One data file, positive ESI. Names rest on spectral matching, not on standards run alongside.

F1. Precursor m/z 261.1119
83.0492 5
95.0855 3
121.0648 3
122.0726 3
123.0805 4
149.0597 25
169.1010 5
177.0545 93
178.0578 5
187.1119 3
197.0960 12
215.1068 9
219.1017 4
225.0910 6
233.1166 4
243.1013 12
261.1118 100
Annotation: The ion is C15H17O4+. It comes off at 3.1 min.
Peak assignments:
m/z 83.0492 C5H7O+
m/z 123.0805 C8H11O+
m/z 149.0597 C9H9O2+
m/z 169.1010 C13H13+
m/z 177.0545 C10H9O3+
m/z 197.0960 C14H13O+
m/z 215.1068 C14H15O2+
m/z 219.1017 C13H15O3+
m/z 225.0910 C15H13O2+
m/z 233.1166 C14H17O3+
m/z 243.1013 C15H15O3+
m/z 261.1118 C15H17O4+ precursor

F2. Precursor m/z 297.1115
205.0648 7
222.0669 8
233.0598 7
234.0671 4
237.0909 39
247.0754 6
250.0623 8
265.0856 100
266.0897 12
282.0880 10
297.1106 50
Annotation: C18H17O4+; most likely C18H16O4 as [M+H]+. No structure assigned. It comes off at 3.1 min.
Peak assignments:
m/z 205.0648 C15H9O+
m/z 233.0598 C16H9O2+
m/z 237.0909 C16H13O2+
m/z 247.0754 C17H11O2+
m/z 265.0856 C17H13O3+
m/z 282.0880 C17H14O4+•
m/z 297.1106 C18H17O4+ precursor
Possible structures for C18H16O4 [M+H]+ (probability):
5-(4-hydroxy-3-methoxyphenyl)-3-methoxynaphthalen-2-ol, COc1cc(-c2cccc3cc(O)c(OC)cc23)ccc1O 0.50
2,3-dimethoxy-6-phenylnaphthalene-1,4-diol, COc1c(OC)c(O)c2cc(-c3ccccc3)ccc2c1O 0.09
8-(4-hydroxy-3-methoxyphenyl)-3-methoxynaphthalen-2-ol, COc1cc(-c2cccc3cc(OC)c(O)cc23)ccc1O 0.07
none of these 0.34

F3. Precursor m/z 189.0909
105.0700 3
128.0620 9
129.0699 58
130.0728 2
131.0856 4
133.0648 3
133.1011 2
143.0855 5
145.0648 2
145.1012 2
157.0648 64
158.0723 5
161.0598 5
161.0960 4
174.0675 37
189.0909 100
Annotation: The ion is C12H13O2+. It comes off at 3.1 min.
Peak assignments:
m/z 105.0700 C8H9+
m/z 128.0620 C10H8+•
m/z 129.0699 C10H9+
m/z 131.0856 C10H11+
m/z 133.0648 C9H9O+
m/z 143.0855 C11H11+
m/z 157.0648 C11H9O+
m/z 161.0598 C10H9O2+
m/z 161.0960 C11H13O+
m/z 174.0675 C11H10O2+•
m/z 189.0909 C12H13O2+ precursor

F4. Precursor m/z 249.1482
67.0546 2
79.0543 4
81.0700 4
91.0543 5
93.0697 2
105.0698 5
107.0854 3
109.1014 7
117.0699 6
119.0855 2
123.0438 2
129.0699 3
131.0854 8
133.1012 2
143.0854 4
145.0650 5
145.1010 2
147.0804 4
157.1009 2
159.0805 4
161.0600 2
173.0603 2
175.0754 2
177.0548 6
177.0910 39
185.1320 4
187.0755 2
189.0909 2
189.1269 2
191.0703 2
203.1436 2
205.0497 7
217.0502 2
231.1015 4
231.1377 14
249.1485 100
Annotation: The ion is C15H21O3+. It comes off at 3.2 min.
Peak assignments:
m/z 67.0546 C5H7+
m/z 79.0543 C6H7+
m/z 81.0700 C6H9+
m/z 91.0543 C7H7+
m/z 93.0697 C7H9+
m/z 105.0698 C8H9+
m/z 107.0854 C8H11+
m/z 109.1014 C8H13+
m/z 117.0699 C9H9+
m/z 119.0855 C9H11+
m/z 123.0438 C7H7O2+
m/z 129.0699 C10H9+
m/z 131.0854 C10H11+
m/z 133.1012 C10H13+
m/z 143.0854 C11H11+
m/z 145.0650 C10H9O+
m/z 145.1010 C11H13+
m/z 147.0804 C10H11O+
m/z 157.1009 C12H13+
m/z 159.0805 C11H11O+
m/z 161.0600 C10H9O2+
m/z 175.0754 C11H11O2+
m/z 177.0548 C10H9O3+
m/z 177.0910 C11H13O2+
m/z 185.1320 C14H17+
m/z 187.0755 C12H11O2+
m/z 189.0909 C12H13O2+
m/z 189.1269 C13H17O+
m/z 191.0703 C11H11O3+
m/z 203.1436 C14H19O+
m/z 231.1377 C15H19O2+
m/z 249.1485 C15H21O3+ precursor

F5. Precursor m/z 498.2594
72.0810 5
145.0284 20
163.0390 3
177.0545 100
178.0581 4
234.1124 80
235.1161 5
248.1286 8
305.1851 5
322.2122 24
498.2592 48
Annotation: Neutral formula C27H35N3O6 ([M+H]+); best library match Di-feruloyl-spermidine, SMILES COc1cc(C=CC(=O)NCCCCNCCCNC(=O)C=Cc2ccc(O)c(OC)c2)ccc1O. Isomers are not excluded. It comes off at 3.2 min.
Peak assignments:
m/z 145.0284 C9H5O2+
m/z 177.0545 C10H9O3+ feruloyl acylium
m/z 234.1124 C13H16NO3+
m/z 305.1851 C17H25N2O3+
m/z 322.2122 C17H28N3O3+
m/z 498.2592 C27H36N3O6+ precursor

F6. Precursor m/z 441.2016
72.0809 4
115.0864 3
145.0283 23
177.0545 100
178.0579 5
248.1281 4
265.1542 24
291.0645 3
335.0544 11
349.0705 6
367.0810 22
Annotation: Tentative: Diferuloyl putrescine (C24H28N2O6, [M+H]+), COc1cc(C=CC(=O)NCCCCNC(=O)C=Cc2ccc(O)c(OC)c2)ccc1O, or a close isomer. It comes off at 3.2 min.
Peak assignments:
m/z 115.0864 C5H11N2O+
m/z 145.0283 C9H5O2+
m/z 177.0545 C10H9O3+
m/z 248.1281 C14H18NO3+
m/z 265.1542 C14H21N2O3+

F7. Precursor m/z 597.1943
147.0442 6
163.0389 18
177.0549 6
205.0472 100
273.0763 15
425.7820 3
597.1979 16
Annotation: Unknown. It comes off at 3.3 min.

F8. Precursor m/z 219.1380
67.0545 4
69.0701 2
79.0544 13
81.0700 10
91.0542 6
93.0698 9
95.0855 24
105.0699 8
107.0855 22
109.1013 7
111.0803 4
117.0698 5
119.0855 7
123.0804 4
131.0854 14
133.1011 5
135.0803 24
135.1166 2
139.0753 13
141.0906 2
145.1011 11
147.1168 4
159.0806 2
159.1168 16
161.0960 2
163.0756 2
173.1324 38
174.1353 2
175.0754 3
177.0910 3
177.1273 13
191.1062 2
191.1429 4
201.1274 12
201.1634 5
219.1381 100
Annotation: The ion is C14H19O2+. It comes off at 3.3 min.
Peak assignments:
m/z 67.0545 C5H7+
m/z 69.0701 C5H9+
m/z 79.0544 C6H7+
m/z 81.0700 C6H9+
m/z 91.0542 C7H7+
m/z 93.0698 C7H9+
m/z 95.0855 C7H11+
m/z 105.0699 C8H9+
m/z 107.0855 C8H11+
m/z 109.1013 C8H13+
m/z 111.0803 C7H11O+
m/z 117.0698 C9H9+
m/z 119.0855 C9H11+
m/z 123.0804 C8H11O+
m/z 131.0854 C10H11+
m/z 133.1011 C10H13+
m/z 135.0803 C9H11O+
m/z 135.1166 C10H15+
m/z 139.0753 C8H11O2+
m/z 141.0906 C8H13O2+
m/z 145.1011 C11H13+
m/z 147.1168 C11H15+
m/z 159.0806 C11H11O+
m/z 159.1168 C12H15+
m/z 161.0960 C11H13O+
m/z 163.0756 C10H11O2+
m/z 173.1324 C13H17+
m/z 175.0754 C11H11O2+
m/z 177.0910 C11H13O2+
m/z 177.1273 C12H17O+
m/z 191.1062 C12H15O2+
m/z 191.1429 C13H19O+
m/z 201.1274 C14H17O+
m/z 219.1381 C14H19O2+ precursor

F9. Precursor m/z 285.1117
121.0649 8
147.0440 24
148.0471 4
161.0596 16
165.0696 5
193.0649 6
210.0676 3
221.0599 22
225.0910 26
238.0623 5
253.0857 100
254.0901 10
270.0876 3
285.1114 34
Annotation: The ion is C17H17O4+. It comes off at 3.4 min.
Peak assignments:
m/z 121.0649 C8H9O+
m/z 147.0440 C9H7O2+
m/z 161.0596 C10H9O2+
m/z 165.0696 C13H9+
m/z 193.0649 C14H9O+
m/z 221.0599 C15H9O2+
m/z 225.0910 C15H13O2+
m/z 253.0857 C16H13O3+
m/z 285.1114 C17H17O4+ precursor
Possible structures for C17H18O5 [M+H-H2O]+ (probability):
guaiacyl chalcone, COc1cc(C=CC(O)c2ccc(O)c(OC)c2)ccc1O 0.44
none of these 0.56

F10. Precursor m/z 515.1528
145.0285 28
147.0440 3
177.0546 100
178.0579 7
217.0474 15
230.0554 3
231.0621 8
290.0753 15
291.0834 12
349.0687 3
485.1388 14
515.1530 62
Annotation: Unknown. It comes off at 3.4 min.

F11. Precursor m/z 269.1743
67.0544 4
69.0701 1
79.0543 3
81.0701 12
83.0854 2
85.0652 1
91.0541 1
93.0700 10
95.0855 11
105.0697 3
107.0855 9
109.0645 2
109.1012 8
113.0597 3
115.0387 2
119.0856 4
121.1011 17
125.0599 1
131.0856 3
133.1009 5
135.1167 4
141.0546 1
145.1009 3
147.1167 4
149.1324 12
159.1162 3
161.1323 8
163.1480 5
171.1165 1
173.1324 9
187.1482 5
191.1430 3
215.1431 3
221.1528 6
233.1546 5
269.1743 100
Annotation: The ion is C15H25O4+. It comes off at 3.4 min.
Peak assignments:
m/z 67.0544 C5H7+
m/z 69.0701 C5H9+
m/z 79.0543 C6H7+
m/z 81.0701 C6H9+
m/z 83.0854 C6H11+
m/z 85.0652 C5H9O+
m/z 91.0541 C7H7+
m/z 93.0700 C7H9+
m/z 95.0855 C7H11+
m/z 105.0697 C8H9+
m/z 107.0855 C8H11+
m/z 109.0645 C7H9O+
m/z 109.1012 C8H13+
m/z 113.0597 C6H9O2+
m/z 115.0387 C5H7O3+
m/z 119.0856 C9H11+
m/z 121.1011 C9H13+
m/z 125.0599 C7H9O2+
m/z 131.0856 C10H11+
m/z 133.1009 C10H13+
m/z 135.1167 C10H15+
m/z 141.0546 C7H9O3+
m/z 145.1009 C11H13+
m/z 147.1167 C11H15+
m/z 149.1324 C11H17+
m/z 159.1162 C12H15+
m/z 161.1323 C12H17+
m/z 163.1480 C12H19+
m/z 171.1165 C13H15+
m/z 173.1324 C13H17+
m/z 187.1482 C14H19+
m/z 191.1430 C13H19O+
m/z 215.1431 C15H19O+
m/z 221.1528 C14H21O2+
m/z 269.1743 C15H25O4+ precursor

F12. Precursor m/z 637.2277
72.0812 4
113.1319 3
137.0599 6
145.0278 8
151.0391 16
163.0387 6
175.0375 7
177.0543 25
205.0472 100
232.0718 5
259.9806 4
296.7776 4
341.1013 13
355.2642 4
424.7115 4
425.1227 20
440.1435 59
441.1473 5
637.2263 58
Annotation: Unassigned. It comes off at 3.5 min.

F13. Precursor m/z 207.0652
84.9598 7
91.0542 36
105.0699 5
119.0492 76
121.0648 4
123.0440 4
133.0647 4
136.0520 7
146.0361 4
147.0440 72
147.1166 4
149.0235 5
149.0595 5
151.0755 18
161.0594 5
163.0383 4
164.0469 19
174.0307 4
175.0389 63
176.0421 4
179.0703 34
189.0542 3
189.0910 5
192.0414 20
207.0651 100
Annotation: The ion is C11H11O4+. It comes off at 3.5 min.
Peak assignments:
m/z 91.0542 C7H7+
m/z 105.0699 C8H9+
m/z 119.0492 C8H7O+
m/z 121.0648 C8H9O+
m/z 123.0440 C7H7O2+
m/z 133.0647 C9H9O+
m/z 147.0440 C9H7O2+
m/z 149.0235 C8H5O3+
m/z 149.0595 C9H9O2+
m/z 151.0755 C9H11O2+
m/z 161.0594 C10H9O2+
m/z 163.0383 C9H7O3+
m/z 164.0469 C9H8O3+•
m/z 175.0389 C10H7O3+
m/z 179.0703 C10H11O3+
m/z 189.0542 C11H9O3+
m/z 192.0414 C10H8O4+•
m/z 207.0651 C11H11O4+ precursor

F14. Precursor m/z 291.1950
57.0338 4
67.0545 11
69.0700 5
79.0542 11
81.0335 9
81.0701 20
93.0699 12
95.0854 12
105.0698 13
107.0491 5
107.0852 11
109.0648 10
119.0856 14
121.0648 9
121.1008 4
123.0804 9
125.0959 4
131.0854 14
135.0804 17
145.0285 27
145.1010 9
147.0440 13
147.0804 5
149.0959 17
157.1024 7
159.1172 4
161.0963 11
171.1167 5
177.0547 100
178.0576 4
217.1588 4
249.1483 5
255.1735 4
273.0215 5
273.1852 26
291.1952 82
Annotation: The ion is C18H27O3+. It comes off at 3.6 min.
Peak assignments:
m/z 57.0338 C3H5O+
m/z 67.0545 C5H7+
m/z 69.0700 C5H9+
m/z 79.0542 C6H7+
m/z 81.0335 C5H5O+
m/z 81.0701 C6H9+
m/z 93.0699 C7H9+
m/z 95.0854 C7H11+
m/z 105.0698 C8H9+
m/z 107.0491 C7H7O+
m/z 107.0852 C8H11+
m/z 109.0648 C7H9O+
m/z 119.0856 C9H11+
m/z 121.0648 C8H9O+
m/z 121.1008 C9H13+
m/z 123.0804 C8H11O+
m/z 125.0959 C8H13O+
m/z 131.0854 C10H11+
m/z 135.0804 C9H11O+
m/z 145.0285 C9H5O2+
m/z 145.1010 C11H13+
m/z 147.0440 C9H7O2+
m/z 147.0804 C10H11O+
m/z 149.0959 C10H13O+
m/z 159.1172 C12H15+
m/z 161.0963 C11H13O+
m/z 171.1167 C13H15+
m/z 177.0547 C10H9O3+
m/z 249.1483 C15H21O3+
m/z 273.1852 C18H25O2+
m/z 291.1952 C18H27O3+ precursor

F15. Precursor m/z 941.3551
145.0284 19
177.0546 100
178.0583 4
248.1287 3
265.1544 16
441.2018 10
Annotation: No confident match or formula. It comes off at 3.6 min.

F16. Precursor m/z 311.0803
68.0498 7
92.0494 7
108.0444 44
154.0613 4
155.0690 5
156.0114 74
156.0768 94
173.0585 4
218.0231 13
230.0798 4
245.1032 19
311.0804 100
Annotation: Putatively Sulfadimethoxine (C12H14N4O4S, [M+H]+): COc1cc(NS(=O)(=O)c2ccc(N)cc2)nc(OC)n1 The isomer Sulfadoxine (COc1ncnc(NS(=O)(=O)c2ccc(N)cc2)c1OC) fits about as well. It comes off at 3.7 min.
Peak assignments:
m/z 92.0494 C6H6N+
m/z 108.0444 C6H6NO+
m/z 154.0613 C6H8N3O2+
m/z 156.0114 C6H6NO2S+
m/z 156.0768 C6H10N3O2+
m/z 218.0231 C6H8N3O4S+
m/z 245.1032 C12H13N4O2+
m/z 311.0804 C12H15N4O4S+ precursor

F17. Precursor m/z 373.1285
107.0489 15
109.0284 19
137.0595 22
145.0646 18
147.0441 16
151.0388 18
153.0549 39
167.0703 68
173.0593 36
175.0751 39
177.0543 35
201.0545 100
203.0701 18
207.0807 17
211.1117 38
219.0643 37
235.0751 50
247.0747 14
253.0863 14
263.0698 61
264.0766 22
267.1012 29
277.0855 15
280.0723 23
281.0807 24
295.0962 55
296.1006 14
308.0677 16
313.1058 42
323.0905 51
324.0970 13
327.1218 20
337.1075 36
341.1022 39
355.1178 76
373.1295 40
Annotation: The ion is C20H21O7+. It comes off at 3.7 min.
Peak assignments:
m/z 107.0489 C7H7O+
m/z 109.0284 C6H5O2+
m/z 137.0595 C8H9O2+
m/z 145.0646 C10H9O+
m/z 147.0441 C9H7O2+
m/z 151.0388 C8H7O3+
m/z 153.0549 C8H9O3+
m/z 167.0703 C9H11O3+
m/z 173.0593 C11H9O2+
m/z 175.0751 C11H11O2+
m/z 177.0543 C10H9O3+
m/z 201.0545 C12H9O3+
m/z 203.0701 C12H11O3+
m/z 207.0807 C15H11O+
m/z 211.1117 C15H15O+
m/z 219.0643 C12H11O4+
m/z 235.0751 C16H11O2+
m/z 247.0747 C17H11O2+
m/z 253.0863 C16H13O3+
m/z 263.0698 C17H11O3+
m/z 267.1012 C17H15O3+
m/z 277.0855 C18H13O3+
m/z 280.0723 C17H12O4+•
m/z 281.0807 C17H13O4+
m/z 295.0962 C18H15O4+
m/z 308.0677 C18H12O5+•
m/z 323.0905 C19H15O5+
m/z 327.1218 C19H19O5+
m/z 337.1075 C20H17O5+
m/z 341.1022 C19H17O6+
m/z 355.1178 C20H19O6+
m/z 373.1295 C20H21O7+ precursor

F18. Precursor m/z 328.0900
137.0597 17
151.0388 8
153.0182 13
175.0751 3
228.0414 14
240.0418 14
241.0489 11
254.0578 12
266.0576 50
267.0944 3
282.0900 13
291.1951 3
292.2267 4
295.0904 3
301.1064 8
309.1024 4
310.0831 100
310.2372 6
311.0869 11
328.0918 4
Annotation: Unknown. It comes off at 3.7 min.

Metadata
Source given for the study: C57BL/6N
MS platform: Q Exactive
Study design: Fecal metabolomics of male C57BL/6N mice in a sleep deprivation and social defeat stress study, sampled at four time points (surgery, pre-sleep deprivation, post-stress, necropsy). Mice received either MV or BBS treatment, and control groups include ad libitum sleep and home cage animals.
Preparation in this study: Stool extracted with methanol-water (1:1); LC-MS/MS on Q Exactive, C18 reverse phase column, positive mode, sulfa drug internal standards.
Material: rodent bedding
Latitude and longitude as deposited: 42.06 N, 87.67 W
Extract: methanol-water (1:1)
Method: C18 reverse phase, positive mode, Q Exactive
Time: pre sleep deprivation
Title: ONR Primary - Stool
